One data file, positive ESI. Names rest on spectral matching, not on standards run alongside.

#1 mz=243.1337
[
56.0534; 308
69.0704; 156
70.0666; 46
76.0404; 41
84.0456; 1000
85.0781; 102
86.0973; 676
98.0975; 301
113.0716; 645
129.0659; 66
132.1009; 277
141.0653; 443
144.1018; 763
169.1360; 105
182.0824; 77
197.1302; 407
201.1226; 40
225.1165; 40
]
Composition C11H19N2O4+; not identified further. Retention 8.7 min.
Peaks:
69.0704 C5H9+
76.0404 C2H6NO2+
84.0456 C4H6NO+
86.0973 C5H12N+
98.0975 C6H12N+
113.0716 C5H9N2O+
129.0659 C5H9N2O2+
141.0653 C6H9N2O2+
144.1018 C7H14NO2+ (C4H5NO2 lost)
182.0824 C9H12NO3+ (C2H7NO lost)
197.1302 C10H17N2O2+ (CH2O2 lost)
201.1226 C9H17N2O3+ (C2H2O lost)

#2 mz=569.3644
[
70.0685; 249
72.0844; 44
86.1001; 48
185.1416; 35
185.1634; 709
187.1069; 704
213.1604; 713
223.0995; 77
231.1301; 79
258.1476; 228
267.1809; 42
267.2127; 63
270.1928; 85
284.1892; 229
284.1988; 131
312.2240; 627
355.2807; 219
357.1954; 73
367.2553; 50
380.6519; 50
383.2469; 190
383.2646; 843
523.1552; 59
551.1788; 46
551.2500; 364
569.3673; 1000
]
Likely formula C27H48N6O7 ([M+H]+, ion C27H49N6O7+). Likely class: Polypeptides. Retention 8.7 min.
Peaks:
213.1604 C11H21N2O2+
270.1928 C12H24N5O2+
312.2240 C11H30N5O5+
355.2807 C17H35N6O2+
367.2553 C15H35N4O6+
383.2469 C24H33NO3+•
569.3673 C27H49N6O7+ (precursor)

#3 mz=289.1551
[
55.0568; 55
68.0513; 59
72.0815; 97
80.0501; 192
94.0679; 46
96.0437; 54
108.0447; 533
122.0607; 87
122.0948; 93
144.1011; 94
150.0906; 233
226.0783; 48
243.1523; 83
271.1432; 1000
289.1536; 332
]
Best ion formula, uncertain: C16H21N2O3+. Retention 8.7 min.
Peaks:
72.0815 C4H10N+
80.0501 C5H6N+
96.0437 C5H6NO+
108.0447 C6H6NO+
122.0607 C7H8NO+
144.1011 C7H14NO2+
150.0906 C9H12NO+
271.1432 C16H19N2O2+ (H2O lost)
289.1536 C16H21N2O3+ (precursor)

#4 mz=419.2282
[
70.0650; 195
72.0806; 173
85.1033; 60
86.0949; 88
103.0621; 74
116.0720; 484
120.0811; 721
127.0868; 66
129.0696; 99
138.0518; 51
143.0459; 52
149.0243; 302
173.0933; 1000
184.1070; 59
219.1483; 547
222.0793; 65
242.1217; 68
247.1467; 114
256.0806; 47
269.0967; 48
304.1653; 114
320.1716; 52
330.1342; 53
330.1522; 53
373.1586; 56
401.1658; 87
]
Likely formula C21H30N4O5 ([M+H]+, ion C21H31N4O5+). Retention 8.7 min.
Peaks:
70.0650 C4H8N+
72.0806 C4H10N+
120.0811 C8H10N+
127.0868 C6H11N2O+
129.0696 C10H9+
143.0459 C5H7N2O3+
149.0243 C8H5O3+
173.0933 C7H13N2O3+
184.1070 C8H14N3O2+
219.1483 C13H19N2O+
304.1653 C16H22N3O3+
330.1342 C18H20NO5+ (C3H11N3 lost)
Possible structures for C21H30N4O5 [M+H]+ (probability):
CC(C)C(NC(=O)C(N)Cc1ccccc1)C(=O)N1CCCC1C(=O)NCC(=O)O (in silico): 0.14
something else: 0.86

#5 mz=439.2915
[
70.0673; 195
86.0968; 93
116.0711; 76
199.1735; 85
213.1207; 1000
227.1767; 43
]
Likely formula C22H38N4O5 ([M+H]+, ion C22H39N4O5+). Likely class: Polypeptides. Retention 8.7 min.
Peaks:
86.0968 C5H12N+
116.0711 C5H10NO2+
213.1207 C5H17N4O5+
227.1767 C12H23N2O2+
Possible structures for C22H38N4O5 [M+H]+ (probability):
CCC(C)C(N)C(=O)NC(CC(C)C)C(=O)N1CCCC1C(=O)N1CCCC1C(=O)O: 0.06
CCC(C)C(NC(=O)C(N)CC(C)C)C(=O)N1CCCC1C(=O)N1CCCC1C(=O)O (in silico): 0.04
CCC(C)C(N)C(=O)NC(C(=O)N1CCCC1C(=O)N1CCCC1C(=O)O)C(C)CC (in silico): 0.03
CC(C)CC(N)C(=O)NC(CC(C)C)C(=O)N1CCCC1C(=O)N1CCCC1C(=O)O (in silico): 0.03
something else: 0.84

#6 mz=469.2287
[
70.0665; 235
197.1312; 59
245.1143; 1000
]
Composition C21H33N4O8+; not identified further. Likely class: Polypeptides. Retention 8.7 min.
Peaks:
245.1143 C10H17N2O5+

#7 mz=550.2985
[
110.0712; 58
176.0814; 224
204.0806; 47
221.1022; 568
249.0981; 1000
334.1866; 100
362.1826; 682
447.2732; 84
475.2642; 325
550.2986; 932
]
Likely formula C25H39N7O7 ([M+H]+, ion C25H40N7O7+). Likely class: Polypeptides. Retention 8.8 min.
Peaks:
110.0712 C5H8N3+
176.0814 C9H10N3O+
204.0806 C15H10N+
362.1826 C17H24N5O4+
447.2732 C22H35N6O4+
475.2642 C23H35N6O5+ (C2H5NO2 lost)
550.2986 C25H40N7O7+ (precursor)

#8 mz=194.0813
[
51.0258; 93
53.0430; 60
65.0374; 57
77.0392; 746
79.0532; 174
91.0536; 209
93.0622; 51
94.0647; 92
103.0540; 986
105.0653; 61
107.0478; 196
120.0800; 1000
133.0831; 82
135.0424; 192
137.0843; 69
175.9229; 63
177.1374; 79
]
Likely formula C10H11NO3 ([M+H]+, ion C10H12NO3+). Likely class: Carboxylic acids and derivatives. Retention 8.8 min.
Peaks:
77.0392 C6H5+
91.0536 C7H7+
94.0647 C6H8N+
103.0540 C8H7+ (C2H5NO3 lost)
120.0800 C8H10N+ (C2H2O3 lost)
Possible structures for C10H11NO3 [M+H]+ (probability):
N-Formyl-phenylalanine, O=CNC(Cc1ccccc1)C(=O)O: 0.22
4-formyl-phenylalanine, NC(Cc1ccc(C=O)cc1)C(=O)O: 0.05
something else: 0.73

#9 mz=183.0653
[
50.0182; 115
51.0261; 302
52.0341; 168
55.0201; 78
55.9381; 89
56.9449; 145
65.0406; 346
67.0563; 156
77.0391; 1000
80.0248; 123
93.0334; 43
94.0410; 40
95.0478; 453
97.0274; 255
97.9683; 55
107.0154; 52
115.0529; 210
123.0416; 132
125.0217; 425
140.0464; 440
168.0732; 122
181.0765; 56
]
C9H10O4, seen as [M+H]+. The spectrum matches Syringaldehyde, COc1cc(C=O)cc(OC)c1O (MSI level 2). Could also be Methyl vanillate (COC(=O)c1ccc(O)c(OC)c1). Class: Benzenoids > Phenols. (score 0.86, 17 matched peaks). Retention 8.9 min.
Peaks:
77.0391 C6H5+
80.0248 C5H4O+•
93.0334 C6H5O+ (C3H6O3 lost)
97.0274 C5H5O2+ (C4H6O2 lost)
140.0464 C7H8O3+•

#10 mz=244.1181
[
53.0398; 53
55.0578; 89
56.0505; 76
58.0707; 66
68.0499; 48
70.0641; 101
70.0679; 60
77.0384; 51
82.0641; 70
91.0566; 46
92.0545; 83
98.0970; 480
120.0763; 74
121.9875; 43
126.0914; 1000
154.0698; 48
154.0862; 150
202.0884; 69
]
Likely formula C11H17NO5 ([M+H]+, ion C11H18NO5+). Likely class: Carboxylic acids and derivatives. Retention 8.9 min.
Peaks:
53.0398 C4H5+
56.0505 C3H6N+
68.0499 C4H6N+
77.0384 C6H5+
82.0641 C5H8N+
98.0970 C6H12N+
126.0914 C7H12NO+
154.0862 C8H12NO2+ (C3H6O3 lost)
Possible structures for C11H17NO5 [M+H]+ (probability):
CC(OC(=O)CN1CCCCCC1=O)C(=O)O (in silico): 0.07
(2-oxoazepan-1-yl)methyl (E)-4,4-dihydroxybut-2-enoate, O=C(C=CC(O)O)OCN1CCCCCC1=O: 0.03
something else: 0.90

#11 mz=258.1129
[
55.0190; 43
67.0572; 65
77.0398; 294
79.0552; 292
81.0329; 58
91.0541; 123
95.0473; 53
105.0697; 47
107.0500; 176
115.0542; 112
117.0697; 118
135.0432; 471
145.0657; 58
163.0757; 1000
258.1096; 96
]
Composition C15H16NO3+; not identified further. Retention 8.9 min.
Peaks:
55.0190 C3H3O+
77.0398 C6H5+
79.0552 C6H7+
81.0329 C5H5O+
91.0541 C7H7+
105.0697 C8H9+
107.0500 C7H7O+
115.0542 C9H7+
117.0697 C9H9+
135.0432 C8H7O2+
145.0657 C10H9O+
163.0757 C10H11O2+ (C5H5NO lost)

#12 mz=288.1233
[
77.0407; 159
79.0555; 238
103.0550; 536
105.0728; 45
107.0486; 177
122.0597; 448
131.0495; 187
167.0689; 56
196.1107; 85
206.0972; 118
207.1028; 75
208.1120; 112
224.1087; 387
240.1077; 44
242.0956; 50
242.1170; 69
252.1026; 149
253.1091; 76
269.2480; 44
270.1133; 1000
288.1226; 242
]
Likely formula C16H17NO4 ([M+H]+, ion C16H18NO4+). Retention 8.9 min.
Peaks:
103.0550 C8H7+
107.0486 C7H7O+
122.0597 C7H8NO+
131.0495 C9H7O+
206.0972 C15H12N+ (CH6O4 lost)
207.1028 C12H15O3+ (C4H3NO lost)
208.1120 C15H14N+ (CH4O4 lost)
224.1087 C15H14NO+ (CH2O2 + H2O lost)
242.1170 C15H16NO2+ (CH2O2 lost)
252.1026 C16H14NO2+ (2 H2O lost)
270.1133 C16H16NO3+ (H2O lost)
288.1226 C16H18NO4+ (precursor)

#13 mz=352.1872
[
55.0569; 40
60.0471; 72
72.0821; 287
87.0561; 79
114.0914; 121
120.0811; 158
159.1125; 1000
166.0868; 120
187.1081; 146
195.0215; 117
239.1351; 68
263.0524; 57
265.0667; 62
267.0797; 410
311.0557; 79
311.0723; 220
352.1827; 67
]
Likely formula C17H25N3O5 ([M+H]+, ion C17H26N3O5+). Likely class: Polypeptides. Retention 8.9 min.
Peaks:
87.0561 C3H7N2O+
114.0914 C6H12NO+
120.0811 C8H10N+
159.1125 C7H15N2O2+
166.0868 C9H12NO2+
187.1081 C8H15N2O3+
Possible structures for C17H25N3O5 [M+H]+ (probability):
Ser-Val-Phe, CC(C)C(NC(=O)C(N)CO)C(=O)NC(Cc1ccccc1)C(=O)O: 0.46
something else: 0.54

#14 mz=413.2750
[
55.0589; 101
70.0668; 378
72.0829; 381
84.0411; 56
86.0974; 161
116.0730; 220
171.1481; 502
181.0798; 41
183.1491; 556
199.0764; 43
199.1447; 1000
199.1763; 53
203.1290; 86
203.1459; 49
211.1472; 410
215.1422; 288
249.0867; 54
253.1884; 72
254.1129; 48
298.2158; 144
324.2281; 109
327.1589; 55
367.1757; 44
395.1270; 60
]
Likely formula C20H36N4O5 ([M+H]+, ion C20H37N4O5+). Retention 8.9 min.
Peaks:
86.0974 C5H12N+
183.1491 C10H19N2O+
199.0764 C13H11O2+
199.1447 C10H19N2O2+
211.1472 C16H19+
253.1884 C9H25N4O4+
254.1129 C11H16N3O4+
324.2281 C17H30N3O3+ (C3H7NO2 lost)

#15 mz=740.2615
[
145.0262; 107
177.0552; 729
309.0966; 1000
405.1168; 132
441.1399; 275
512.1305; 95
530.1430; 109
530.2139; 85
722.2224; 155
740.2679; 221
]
Likely formula C30H42O20 ([M+NH4]+, ion C30H46NO20+). Likely class: Cinnamic acids and derivatives. Retention 9.0 min.
Peaks:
177.0552 C10H9O3+
309.0966 C15H17O7+
405.1168 C20H21O9+
441.1399 C20H25O11+
722.2224 C30H42O20+•
740.2679 C30H46NO20+ (precursor)
Possible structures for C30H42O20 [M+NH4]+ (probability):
COc1cc(C=CC(=O)OCC2OC(OC3C(OC4OCC(O)C(O)C4O)COC(OC(CO)C(O)C(O)C=O)C3O)C(O)C2O)ccc1O: 0.14
COc1cc(C=CC(=O)OCC2OC(OC3C(O)COC(OC4COC(O)C(O)C4O)C3O)C(OC3OCC(O)C(O)C3O)C2O)ccc1O: 0.13
COc1cc(C=CC(=O)OCC2OC(OC3C(O)COC(OC4COC(OC5COC(O)C(O)C5O)C(O)C4O)C3O)C(O)C2O)ccc1O: 0.07
COc1cc(C=CC(=O)OCC2OC(OC3C(OC4OCC(OC5OCC(O)C(O)C5O)C(O)C4O)COC(O)C3O)C(O)C2O)ccc1O: 0.03
something else: 0.63

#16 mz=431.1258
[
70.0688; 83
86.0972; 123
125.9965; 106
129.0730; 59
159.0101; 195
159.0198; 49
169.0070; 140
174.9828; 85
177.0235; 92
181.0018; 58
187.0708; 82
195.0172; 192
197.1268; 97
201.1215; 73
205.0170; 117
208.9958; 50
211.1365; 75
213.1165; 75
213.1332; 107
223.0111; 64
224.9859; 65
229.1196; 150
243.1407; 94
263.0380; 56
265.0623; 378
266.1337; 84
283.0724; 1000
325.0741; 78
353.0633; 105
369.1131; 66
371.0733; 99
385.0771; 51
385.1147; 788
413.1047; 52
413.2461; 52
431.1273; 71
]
Unknown. Retention 9.0 min.

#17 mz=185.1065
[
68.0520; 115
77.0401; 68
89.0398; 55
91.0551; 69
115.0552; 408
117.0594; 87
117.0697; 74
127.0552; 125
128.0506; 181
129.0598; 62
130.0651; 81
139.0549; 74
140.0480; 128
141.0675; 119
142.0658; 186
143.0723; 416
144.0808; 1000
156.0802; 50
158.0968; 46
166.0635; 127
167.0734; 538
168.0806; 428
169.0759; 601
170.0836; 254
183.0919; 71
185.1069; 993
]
[M+H]+ of Harmalan (C12H12N2); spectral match. CC1=NCCc2c1[nH]c1ccccc21 No standard was run, so an isomer is possible. Belongs to Alkaloids and derivatives / Harmala alkaloids. Retention 9.0 min.
Peaks:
115.0552 C9H7+ (C3H6N2 lost)
117.0697 C9H9+ (C3H4N2 lost)
127.0552 C10H7+ (C2H6N2 lost)
128.0506 C9H6N+ (C3H7N lost)
130.0651 C9H8N+ indolylmethyl (quinolinium)
139.0549 C11H7+ (CH6N2 lost)
142.0658 C10H8N+ (C2H5N lost)
143.0723 C10H9N+•
144.0808 C10H10N+ (C2H3N lost)
156.0802 C11H10N+ (CH3N lost)
158.0968 C11H12N+ (HCN lost)
167.0734 C12H9N+•
168.0806 C12H10N+ (NH3 lost)
169.0759 C11H9N2+ (CH4 lost)
170.0836 C11H10N2+•
185.1069 C12H13N2+ (precursor)

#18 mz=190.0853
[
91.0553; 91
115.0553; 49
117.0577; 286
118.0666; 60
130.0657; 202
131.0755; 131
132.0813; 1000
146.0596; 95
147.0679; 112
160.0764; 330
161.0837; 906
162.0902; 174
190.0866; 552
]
Composition C11H12NO2+; not identified further. Retention 9.0 min.
Peaks:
91.0553 C7H7+ (C4H5NO2 lost)
115.0553 C9H7+ (C2H5NO2 lost)
117.0577 C8H7N+•
130.0657 C9H8N+ (C2H4O2 lost)
132.0813 C9H10N+ (C2H2O2 lost)
146.0596 C9H8NO+ (C2H4O lost)
147.0679 C9H9NO+•
160.0764 C10H10NO+ (CH2O lost)
161.0837 C10H11NO+•
190.0866 C11H12NO2+ (precursor)

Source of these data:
Source given for the study: vinegar
Acquired on: Agilent 5977B,  TripleTOF5600
Material: commercial vinegar
Study: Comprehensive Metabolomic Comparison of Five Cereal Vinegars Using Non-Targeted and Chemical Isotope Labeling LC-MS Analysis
